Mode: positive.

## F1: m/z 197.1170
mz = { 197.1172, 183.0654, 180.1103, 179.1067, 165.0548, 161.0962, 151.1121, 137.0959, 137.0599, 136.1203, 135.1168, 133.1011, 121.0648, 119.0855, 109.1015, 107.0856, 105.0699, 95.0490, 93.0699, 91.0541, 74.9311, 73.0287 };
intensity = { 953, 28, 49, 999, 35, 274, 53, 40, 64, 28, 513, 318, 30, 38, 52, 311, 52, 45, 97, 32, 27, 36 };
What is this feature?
Neutral formula C11H16O3 ([M+H]+); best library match Loliolide, SMILES C1C(O)CC2(C)OC(=O)C=C2C1(C)C. Retention 2.2 min.
Peak assignments: 91.0541: C7H7+; 93.0699: C7H9+; 95.0490: C6H7O+; 105.0699: C8H9+ (loss of C3H8O3); 107.0856: C8H11+ (loss of C3H6O3); 109.1015: C8H13+ (loss of C3H4O3); 119.0855: C9H11+ (loss of C2H6O3); 121.0648: C8H9O+ (loss of C3H8O2); 133.1011: C10H13+ (loss of CH2O2 + H2O); 135.1168: C10H15+ (loss of CH2O3); 137.0599: C8H9O2+ (loss of C3H8O); 137.0959: C9H13O+ (loss of C2H4O2); 151.1121: C10H15O+ (loss of CH2O2); 161.0962: C11H13O+ (loss of 2 H2O); 179.1067: C11H15O2+ (loss of H2O); 197.1172: precursor

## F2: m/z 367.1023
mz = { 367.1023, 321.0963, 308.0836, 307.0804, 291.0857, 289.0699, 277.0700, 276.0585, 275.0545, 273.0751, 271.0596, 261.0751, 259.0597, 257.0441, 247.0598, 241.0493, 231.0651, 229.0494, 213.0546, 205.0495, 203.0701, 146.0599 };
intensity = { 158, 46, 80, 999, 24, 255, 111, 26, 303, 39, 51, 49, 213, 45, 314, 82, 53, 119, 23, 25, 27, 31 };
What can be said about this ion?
The ion is C17H19O9+. Retention 2.3 min.
Peak assignments: 229.0494: C13H9O4+; 231.0651: C13H11O4+; 241.0493: C14H9O4+; 247.0598: C13H11O5+; 257.0441: C14H9O5+; 259.0597: C14H11O5+; 261.0751: C14H13O5+; 271.0596: C15H11O5+ (loss of C2H8O4); 275.0545: C14H11O6+ (loss of C3H8O3); 277.0700: C14H13O6+ (loss of C3H6O3); 289.0699: C15H13O6+ (loss of C2H6O3); 307.0804: C15H15O7+ (loss of C2H4O2); 321.0963: C16H17O7+ (loss of CH2O2); 367.1023: precursor

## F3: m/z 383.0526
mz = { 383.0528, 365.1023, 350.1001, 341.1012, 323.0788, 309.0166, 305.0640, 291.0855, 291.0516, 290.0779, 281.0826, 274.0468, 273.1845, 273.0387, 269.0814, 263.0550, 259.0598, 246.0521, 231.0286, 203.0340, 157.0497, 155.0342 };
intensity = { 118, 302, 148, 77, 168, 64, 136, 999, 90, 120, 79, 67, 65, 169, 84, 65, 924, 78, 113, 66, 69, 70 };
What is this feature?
No confident match or formula. Retention 2.6 min.

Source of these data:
Source given for the study: environmental samples
Instrument: Q Exactive
Preparation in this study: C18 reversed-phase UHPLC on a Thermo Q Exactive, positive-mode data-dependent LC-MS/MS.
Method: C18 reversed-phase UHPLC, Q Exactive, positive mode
Study: EMP 500 Metabolomics
Tags: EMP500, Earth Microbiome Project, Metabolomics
